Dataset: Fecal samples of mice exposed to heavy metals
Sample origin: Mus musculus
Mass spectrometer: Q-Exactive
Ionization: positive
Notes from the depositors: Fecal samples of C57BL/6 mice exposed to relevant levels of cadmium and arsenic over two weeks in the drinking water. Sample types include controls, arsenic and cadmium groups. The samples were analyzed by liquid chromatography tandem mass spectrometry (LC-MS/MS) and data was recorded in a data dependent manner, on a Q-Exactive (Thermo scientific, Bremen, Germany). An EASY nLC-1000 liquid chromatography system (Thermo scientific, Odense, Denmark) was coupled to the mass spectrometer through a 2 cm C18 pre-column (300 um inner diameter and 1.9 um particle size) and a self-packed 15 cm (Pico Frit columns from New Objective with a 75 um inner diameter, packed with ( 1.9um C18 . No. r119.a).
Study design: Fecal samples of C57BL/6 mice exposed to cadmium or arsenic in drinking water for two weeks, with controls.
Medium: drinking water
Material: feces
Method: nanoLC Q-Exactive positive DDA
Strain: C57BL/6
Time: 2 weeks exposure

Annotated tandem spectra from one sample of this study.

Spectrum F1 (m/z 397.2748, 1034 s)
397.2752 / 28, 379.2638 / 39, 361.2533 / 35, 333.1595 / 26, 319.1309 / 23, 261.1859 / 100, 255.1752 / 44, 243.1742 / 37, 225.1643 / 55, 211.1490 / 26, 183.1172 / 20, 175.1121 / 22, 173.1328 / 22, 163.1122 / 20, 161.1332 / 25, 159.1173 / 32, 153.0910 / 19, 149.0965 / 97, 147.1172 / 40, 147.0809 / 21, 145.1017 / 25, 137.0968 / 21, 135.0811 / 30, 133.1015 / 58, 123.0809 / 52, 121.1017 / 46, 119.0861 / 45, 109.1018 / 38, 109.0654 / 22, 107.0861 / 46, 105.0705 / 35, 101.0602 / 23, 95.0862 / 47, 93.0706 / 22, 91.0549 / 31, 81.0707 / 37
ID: Assigned ions: 261.1859 C17H25O2+, 149.0965 C10H13O+. Ion formula C26H37O3+; adduct and structure open. Confidence 0.99.

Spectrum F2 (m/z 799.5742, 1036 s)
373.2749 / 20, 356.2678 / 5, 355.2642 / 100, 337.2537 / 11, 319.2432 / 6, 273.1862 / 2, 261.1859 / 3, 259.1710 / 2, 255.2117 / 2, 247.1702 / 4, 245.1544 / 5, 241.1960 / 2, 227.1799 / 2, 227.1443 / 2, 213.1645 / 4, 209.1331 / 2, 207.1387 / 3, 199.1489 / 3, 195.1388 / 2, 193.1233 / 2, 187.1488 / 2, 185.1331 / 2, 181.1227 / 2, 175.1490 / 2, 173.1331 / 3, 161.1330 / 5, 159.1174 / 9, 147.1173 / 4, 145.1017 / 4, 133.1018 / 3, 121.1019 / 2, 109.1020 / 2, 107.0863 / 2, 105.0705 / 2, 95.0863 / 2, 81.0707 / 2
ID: Unassigned.

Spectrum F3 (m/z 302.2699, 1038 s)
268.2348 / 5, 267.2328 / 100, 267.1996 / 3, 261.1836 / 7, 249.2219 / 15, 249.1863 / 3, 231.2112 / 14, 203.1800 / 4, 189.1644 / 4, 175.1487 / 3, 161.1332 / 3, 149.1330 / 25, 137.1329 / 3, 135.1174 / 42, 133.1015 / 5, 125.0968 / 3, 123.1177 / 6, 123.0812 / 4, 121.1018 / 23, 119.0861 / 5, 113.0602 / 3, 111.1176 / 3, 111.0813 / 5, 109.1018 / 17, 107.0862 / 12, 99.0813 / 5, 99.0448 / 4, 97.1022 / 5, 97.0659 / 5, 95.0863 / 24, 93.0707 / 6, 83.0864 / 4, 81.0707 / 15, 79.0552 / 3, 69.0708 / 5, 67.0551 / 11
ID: Likely formula C17H32O3 ([M+NH4]+, ion C17H36NO3+). Confidence 0.93.

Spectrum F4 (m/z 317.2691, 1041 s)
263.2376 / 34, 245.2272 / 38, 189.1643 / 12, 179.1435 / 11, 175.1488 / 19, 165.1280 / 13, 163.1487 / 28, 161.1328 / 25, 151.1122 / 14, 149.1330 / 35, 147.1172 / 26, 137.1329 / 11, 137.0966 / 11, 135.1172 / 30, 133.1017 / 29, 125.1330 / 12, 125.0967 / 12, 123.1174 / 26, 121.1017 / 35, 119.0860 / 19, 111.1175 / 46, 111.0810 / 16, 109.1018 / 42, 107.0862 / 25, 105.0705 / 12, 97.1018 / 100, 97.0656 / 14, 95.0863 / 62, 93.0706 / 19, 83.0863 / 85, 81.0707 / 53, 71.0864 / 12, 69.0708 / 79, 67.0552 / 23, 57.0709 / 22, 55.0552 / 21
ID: Fragment formulas: 97.1018 C7H13+, 83.0863 C6H11+, 69.0708 C5H9+. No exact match. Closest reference: FA 18:1 ([M+H]+ 283.2632), shifted by +34.0055 (+H2O2). Formula C18H36O4, [M+H]+. Reads as two hydroxyls across a double bond. The link is tentative.

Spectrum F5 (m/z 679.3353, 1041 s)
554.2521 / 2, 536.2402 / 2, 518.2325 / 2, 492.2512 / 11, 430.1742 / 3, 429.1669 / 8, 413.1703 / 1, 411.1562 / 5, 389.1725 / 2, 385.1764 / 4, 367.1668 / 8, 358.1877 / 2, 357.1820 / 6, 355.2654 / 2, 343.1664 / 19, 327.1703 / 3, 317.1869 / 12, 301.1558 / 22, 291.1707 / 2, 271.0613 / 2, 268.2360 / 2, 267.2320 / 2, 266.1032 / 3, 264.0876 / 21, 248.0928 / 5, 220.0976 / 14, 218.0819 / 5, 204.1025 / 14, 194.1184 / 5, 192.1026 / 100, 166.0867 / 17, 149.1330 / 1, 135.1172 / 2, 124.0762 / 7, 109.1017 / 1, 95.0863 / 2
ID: Unknown.

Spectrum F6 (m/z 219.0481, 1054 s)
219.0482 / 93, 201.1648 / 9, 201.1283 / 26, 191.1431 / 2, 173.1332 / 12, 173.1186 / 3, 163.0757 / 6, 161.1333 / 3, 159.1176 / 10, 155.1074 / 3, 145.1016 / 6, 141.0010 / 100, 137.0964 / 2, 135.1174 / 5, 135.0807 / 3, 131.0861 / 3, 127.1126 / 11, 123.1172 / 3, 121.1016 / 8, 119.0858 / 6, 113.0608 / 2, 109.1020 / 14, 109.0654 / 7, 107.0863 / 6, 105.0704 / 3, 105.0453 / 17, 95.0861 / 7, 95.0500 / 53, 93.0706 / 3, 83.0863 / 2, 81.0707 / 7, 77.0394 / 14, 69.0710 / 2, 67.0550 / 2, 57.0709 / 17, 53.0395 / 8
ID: Fragments: 141.0010 C6H5O2S+, 95.0500 C6H7O+, 77.0394 C6H5+, 53.0395 C4H5+. Diphenylsulfone, O=S(=O)(c1ccccc1)c1ccccc1; C12H10O2S, [M+H]+. No standard was run. Likely class: Benzene and substituted derivatives. Confidence 1.00.
Chance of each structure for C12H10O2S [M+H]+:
  Diphenylsulfone, O=S(=O)(c1ccccc1)c1ccccc1 1.00
  not listed 0.00

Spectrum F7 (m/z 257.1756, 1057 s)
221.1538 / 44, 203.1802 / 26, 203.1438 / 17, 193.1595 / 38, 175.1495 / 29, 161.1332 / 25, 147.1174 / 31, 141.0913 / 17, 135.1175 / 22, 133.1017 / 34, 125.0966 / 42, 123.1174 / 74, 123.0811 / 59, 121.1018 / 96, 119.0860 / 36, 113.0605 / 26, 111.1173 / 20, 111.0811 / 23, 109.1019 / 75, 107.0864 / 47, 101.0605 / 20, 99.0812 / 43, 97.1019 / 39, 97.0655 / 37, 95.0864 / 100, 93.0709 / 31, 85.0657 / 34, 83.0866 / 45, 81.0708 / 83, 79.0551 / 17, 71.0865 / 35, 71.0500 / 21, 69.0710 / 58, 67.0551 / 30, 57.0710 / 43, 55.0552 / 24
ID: Fragments: 121.1018 C9H13+, 109.1019 C8H13+, 95.0864 C7H11+, 81.0708 C6H9+. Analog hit: Nephrosteranic acid | CCCCCCCCCCCC1OC(=O)C(C)C1C(=O)O | [M+H]+ | delta -42.0470 | -C3H6. So [M+H]+ of C14H24O4. The link is tentative.

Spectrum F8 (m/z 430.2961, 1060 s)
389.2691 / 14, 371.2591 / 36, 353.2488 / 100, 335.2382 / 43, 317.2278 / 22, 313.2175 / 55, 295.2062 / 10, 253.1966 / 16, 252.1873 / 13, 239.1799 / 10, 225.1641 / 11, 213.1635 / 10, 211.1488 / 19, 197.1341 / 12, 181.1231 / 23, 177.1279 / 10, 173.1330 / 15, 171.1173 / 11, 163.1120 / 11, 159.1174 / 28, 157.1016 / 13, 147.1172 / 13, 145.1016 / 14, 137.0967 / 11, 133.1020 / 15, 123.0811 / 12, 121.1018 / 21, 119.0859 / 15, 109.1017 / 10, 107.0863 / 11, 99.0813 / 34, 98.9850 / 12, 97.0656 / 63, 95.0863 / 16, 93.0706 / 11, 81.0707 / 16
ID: Main product ions: 353.2488 C24H33O2+, 313.2175 C21H29O2+, 97.0656 C6H9O+. Best ion formula, uncertain: C26H40NO4+. Confidence 0.83.

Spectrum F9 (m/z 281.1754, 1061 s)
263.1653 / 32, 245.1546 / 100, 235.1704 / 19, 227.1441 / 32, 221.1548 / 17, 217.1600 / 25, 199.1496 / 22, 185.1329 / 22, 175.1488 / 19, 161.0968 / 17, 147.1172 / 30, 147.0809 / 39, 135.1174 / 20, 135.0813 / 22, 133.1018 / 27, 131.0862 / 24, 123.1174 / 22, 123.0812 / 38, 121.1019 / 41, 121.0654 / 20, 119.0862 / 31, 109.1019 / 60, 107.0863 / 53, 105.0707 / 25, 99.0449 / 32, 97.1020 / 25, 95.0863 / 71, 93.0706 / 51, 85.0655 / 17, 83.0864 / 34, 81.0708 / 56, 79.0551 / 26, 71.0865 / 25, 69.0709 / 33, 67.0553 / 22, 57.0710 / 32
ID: Peaks explained: 245.1546 C16H21O2+, 95.0863 C7H11+. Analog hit: FA 18:2;O3 | [M+H-H2O]+ | delta -30.0470 | -C2H6. That gives C16H25O4+. The scaffold is a hypothesis.

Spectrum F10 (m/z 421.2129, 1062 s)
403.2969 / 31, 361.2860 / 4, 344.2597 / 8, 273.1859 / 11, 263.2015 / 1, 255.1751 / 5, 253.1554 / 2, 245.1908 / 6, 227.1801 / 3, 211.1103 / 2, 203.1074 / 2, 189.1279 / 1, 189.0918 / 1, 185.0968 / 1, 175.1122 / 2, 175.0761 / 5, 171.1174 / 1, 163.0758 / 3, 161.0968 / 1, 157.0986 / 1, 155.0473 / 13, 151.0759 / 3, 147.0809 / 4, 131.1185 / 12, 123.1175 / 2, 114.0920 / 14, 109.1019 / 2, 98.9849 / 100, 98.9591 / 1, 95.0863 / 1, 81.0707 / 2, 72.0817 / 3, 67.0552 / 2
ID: Peaks explained: 175.0761 C11H11O2+, 155.0473 C4H12O4P+, 147.0809 C10H11O+, 98.9849 H4O4P+. Ion formula C16H39O8P2+; adduct and structure open. Likely class: Organic phosphoric acids and derivatives. Confidence 0.94.
Chance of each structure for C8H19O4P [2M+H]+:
  Di-n-butyl phosphate, CCCCOP(=O)(O)OCCCC 0.17
  not listed 0.83

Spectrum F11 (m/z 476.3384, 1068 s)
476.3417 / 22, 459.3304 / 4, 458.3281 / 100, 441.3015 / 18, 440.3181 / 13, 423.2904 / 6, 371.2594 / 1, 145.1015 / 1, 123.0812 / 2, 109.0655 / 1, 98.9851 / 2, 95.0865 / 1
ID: Peaks explained: 458.3281 C28H44NO4+, 441.3015 C28H41O4+, 440.3181 C28H42NO3+. Ion formula C28H46NO5+; adduct and structure open. Confidence 0.99.

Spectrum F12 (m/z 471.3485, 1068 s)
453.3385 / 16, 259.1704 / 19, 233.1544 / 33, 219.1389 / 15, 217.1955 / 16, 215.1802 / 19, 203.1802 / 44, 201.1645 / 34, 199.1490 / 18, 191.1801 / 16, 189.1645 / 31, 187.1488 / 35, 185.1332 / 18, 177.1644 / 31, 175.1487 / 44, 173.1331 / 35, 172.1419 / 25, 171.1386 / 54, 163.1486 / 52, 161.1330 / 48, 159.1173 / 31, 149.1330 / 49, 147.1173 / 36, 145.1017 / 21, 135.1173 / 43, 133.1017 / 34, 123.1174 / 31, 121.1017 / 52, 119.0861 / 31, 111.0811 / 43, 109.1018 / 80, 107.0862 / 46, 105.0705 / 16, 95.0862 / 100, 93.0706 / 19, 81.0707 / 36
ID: Fragments: 109.1018 C8H13+, 95.0862 C7H11+. Ion formula C30H47O4+; adduct and structure open. Likely class: Prenol lipids. Confidence 1.00.

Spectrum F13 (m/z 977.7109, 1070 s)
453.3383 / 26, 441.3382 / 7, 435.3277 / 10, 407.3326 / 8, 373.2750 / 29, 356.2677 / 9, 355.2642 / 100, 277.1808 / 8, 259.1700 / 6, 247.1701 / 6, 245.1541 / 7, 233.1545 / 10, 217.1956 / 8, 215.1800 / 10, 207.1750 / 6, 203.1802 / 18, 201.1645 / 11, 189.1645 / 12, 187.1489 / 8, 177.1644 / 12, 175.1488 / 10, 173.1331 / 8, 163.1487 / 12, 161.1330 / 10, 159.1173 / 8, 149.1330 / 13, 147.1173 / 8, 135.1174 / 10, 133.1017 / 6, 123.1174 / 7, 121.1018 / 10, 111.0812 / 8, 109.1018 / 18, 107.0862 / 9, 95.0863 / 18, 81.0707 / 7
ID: Fragments: 373.2750 C24H37O3+, 355.2642 C24H35O2+. Ion formula C60H97O10+; adduct and structure open. Confidence 0.93.
Chance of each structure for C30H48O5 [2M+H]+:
  CC1(C)OC(=O)C23CCC1C2(O)CCC1(C)C3CCC2C3(C)CCC(O)C(C)(CO)C3CCC21C 0.12
  not listed 0.88

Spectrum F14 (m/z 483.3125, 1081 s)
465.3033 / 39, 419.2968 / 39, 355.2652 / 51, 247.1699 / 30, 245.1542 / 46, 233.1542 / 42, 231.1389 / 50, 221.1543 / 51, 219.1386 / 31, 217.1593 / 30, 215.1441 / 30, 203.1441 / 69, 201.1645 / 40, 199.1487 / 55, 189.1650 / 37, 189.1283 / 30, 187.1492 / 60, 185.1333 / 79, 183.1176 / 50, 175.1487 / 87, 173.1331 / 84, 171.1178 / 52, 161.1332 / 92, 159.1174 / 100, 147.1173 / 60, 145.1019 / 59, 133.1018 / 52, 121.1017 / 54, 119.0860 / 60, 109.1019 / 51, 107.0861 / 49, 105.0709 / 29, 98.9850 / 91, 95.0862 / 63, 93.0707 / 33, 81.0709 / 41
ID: Fragment formulas: 175.1487 C13H19+, 173.1331 C13H17+, 161.1332 C12H17+, 159.1174 C12H15+. Ion formula C30H43O5+; adduct and structure open. Confidence 0.99.

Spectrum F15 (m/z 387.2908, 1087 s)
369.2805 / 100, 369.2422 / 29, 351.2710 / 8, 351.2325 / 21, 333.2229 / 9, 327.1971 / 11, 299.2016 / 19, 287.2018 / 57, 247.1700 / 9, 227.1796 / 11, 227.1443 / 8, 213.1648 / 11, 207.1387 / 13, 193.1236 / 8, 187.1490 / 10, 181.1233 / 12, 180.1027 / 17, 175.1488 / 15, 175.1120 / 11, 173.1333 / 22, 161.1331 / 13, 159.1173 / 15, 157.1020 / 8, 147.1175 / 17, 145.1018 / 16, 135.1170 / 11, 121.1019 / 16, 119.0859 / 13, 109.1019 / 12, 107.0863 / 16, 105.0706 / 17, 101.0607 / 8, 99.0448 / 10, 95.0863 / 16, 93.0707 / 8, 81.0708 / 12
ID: Main product ions: 369.2805 C25H37O2+, 299.2016 C20H27O2+, 287.2018 C19H27O2+, 173.1333 C13H17+, 147.1175 C11H15+, 105.0706 C8H9+. Likely formula C25H42O5 ([M+H-2H2O]+, ion C25H39O3+). Likely class: Steroids and steroid derivatives. Confidence 0.85.

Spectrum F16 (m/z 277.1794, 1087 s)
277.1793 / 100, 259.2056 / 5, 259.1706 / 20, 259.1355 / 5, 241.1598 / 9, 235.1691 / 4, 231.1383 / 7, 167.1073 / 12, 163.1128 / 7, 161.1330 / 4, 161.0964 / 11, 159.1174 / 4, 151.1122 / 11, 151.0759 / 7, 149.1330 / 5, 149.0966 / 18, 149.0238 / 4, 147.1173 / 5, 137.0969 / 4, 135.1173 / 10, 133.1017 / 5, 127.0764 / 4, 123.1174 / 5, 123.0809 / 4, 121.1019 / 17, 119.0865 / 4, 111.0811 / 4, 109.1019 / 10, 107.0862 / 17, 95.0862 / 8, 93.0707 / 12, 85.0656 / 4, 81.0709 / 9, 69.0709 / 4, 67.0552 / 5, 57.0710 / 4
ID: No confident match or formula.

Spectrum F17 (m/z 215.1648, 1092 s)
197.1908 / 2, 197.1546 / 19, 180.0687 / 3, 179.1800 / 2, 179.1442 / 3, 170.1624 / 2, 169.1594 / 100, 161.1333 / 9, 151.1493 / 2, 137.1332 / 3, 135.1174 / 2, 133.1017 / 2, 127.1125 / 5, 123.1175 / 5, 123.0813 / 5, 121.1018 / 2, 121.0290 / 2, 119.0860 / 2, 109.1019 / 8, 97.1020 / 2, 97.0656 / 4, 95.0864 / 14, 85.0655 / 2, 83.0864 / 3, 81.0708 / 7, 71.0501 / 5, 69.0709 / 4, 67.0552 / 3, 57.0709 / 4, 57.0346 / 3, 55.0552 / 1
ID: Fragment formulas: 197.1546 C12H21O2+, 169.1594 C11H21O+, 95.0864 C7H11+. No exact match. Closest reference: Sebacic acid, O=C(O)CCCCCCCCC(=O)O ([M+H-H2O]+ 185.1172), shifted by +30.0470 (+C2H6). That gives C12H23O3+. The formula is firmer than the structure.

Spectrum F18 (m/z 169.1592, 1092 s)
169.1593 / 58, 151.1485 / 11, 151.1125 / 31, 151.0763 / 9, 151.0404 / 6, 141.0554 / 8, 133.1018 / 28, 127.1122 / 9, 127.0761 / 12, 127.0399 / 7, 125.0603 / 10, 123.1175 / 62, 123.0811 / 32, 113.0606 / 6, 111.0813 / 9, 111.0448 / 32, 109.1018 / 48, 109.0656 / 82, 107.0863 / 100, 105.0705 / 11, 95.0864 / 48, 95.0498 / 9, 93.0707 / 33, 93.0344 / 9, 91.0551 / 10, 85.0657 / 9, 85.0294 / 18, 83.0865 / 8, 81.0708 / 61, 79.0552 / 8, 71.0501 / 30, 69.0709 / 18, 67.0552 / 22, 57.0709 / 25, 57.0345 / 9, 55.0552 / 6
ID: Fragment formulas: 123.1175 C9H15+, 109.1018 C8H13+, 107.0863 C8H11+, 81.0708 C6H9+. Ion formula C11H21O+; adduct and structure open. May be an in-source fragment. Confidence 1.00.
